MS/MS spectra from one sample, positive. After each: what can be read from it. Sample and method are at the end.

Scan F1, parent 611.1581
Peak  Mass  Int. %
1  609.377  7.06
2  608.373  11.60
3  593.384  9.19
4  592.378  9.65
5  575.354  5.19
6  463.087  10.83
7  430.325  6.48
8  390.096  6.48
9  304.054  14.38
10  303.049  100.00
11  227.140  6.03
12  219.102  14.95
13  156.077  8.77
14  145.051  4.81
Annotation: The ion is C27H31O16+. Likely class: Flavonoids. RT = 3.1 min.
Candidates, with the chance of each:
Delphinidin 3-rutinoside, CC1OC(OCC2OC(Oc3cc4c(O)cc(O)cc4[o+]c3-c3cc(O)c(O)c(O)c3)C(O)C(O)C2O)C(O)C(O)C1O as [M]+ (11%)
RUTIN, CC1OC(OCC2OC(Oc3c(-c4ccc(O)c(O)c4)oc4cc(O)cc(O)c4c3=O)C(O)C(O)C2O)C(O)C(O)C1O as [M+H]+ (3%)
none of these (86%)
Peak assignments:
145.051 = C6H9O4+
219.102 = C13H15O3+
303.049 = C15H11O7+
463.087 = C21H19O12+ (loss of C6H12O4)

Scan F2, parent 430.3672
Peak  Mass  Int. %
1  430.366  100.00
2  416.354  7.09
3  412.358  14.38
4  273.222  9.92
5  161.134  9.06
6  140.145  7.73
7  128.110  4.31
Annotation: The ion is C28H48NO2+. Likely class: Steroids and steroid derivatives. RT = 3.7 min.
Peak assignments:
140.145 = C9H18N+
161.134 = C12H17+
273.222 = C19H29O+ (loss of C9H19NO)
412.358 = C28H46NO+ (loss of H2O)
416.354 = C27H46NO2+ (loss of CH2)
430.366 = C28H48NO2+ (precursor)

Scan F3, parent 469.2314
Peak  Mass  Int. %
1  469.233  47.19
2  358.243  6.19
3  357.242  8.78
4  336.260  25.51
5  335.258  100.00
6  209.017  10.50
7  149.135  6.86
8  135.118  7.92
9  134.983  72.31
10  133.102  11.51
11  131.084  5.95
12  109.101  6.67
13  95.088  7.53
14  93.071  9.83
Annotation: Likely formula C22H39O7P ([M+Na]+, ion C22H39NaO7P+). RT = 5.7 min.
Peak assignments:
93.071 = C7H9+
133.102 = C10H13+
134.983 = CH5NaO4P+
135.118 = C10H15+
469.233 = C22H39NaO7P+ (precursor)

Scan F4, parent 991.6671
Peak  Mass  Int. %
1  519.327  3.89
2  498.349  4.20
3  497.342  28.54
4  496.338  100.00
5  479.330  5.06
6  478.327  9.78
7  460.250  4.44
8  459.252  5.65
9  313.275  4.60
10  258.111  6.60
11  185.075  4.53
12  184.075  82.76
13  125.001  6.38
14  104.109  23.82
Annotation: The ion is C48H101N2O14P2+. Likely class: Glycerophospholipids. RT = 5.8 min.
Peak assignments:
125.001 = C2H6O4P+
184.075 = C5H15NO4P+
258.111 = C8H21NO6P+

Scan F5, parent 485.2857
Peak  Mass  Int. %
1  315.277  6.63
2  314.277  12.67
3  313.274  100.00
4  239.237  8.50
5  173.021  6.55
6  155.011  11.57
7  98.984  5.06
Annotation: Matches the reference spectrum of LPG 16:0: C22H45O9P, ion [M+H]+. RT = 6.0 min.
Peak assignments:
155.011 = C3H8O5P+
173.021 = C3H10O6P+
239.237 = C16H31O+
313.274 = C19H37O3+ (loss of C3H9O6P)

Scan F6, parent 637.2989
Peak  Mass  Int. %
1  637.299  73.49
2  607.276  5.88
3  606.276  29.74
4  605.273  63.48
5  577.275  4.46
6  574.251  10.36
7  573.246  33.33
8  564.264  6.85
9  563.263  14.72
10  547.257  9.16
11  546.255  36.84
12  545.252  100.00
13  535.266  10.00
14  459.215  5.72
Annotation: Likely formula C37H40N4O6 ([M+H]+, ion C37H41N4O6+). RT = 8.3 min.
Candidates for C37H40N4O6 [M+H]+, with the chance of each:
C=Cc1c(C)c2cc3[nH]c(cc4nc(c(CC(=O)OC)c5nc(cc1[nH]2)C(C)=C5C(=O)OC)C(CCC(=O)OC)C4C)c(C)c3C=C (33%)
C=Cc1cc2cc3[nH]c(cc4nc(cc5nc(cc1[nH]2)C(C)=C5CCC(=O)OC)C(CCC(=O)OC)=C4C)c(C)c3CCC(=O)OC (3%)
none of these (64%)
Peak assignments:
535.266 = C34H35N2O4+ (loss of C3H6N2O2)
563.263 = C34H35N4O4+ (loss of C3H6O2)
573.246 = C36H33N2O5+ (loss of CH8N2O)
577.275 = C36H37N2O5+ (loss of CH4N2O)
605.273 = C36H37N4O5+ (loss of CH4O)
637.299 = C37H41N4O6+ (precursor)

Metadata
Source: Solanum lycopersicum
Instrument: maXis
Preparation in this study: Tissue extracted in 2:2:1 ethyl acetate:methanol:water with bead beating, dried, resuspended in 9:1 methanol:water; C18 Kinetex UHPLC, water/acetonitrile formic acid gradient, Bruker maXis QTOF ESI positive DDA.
Material: petiole
Method: maXis QTOF, C18, positive mode
Data set: 3D Nightshade MaXis
MassIVE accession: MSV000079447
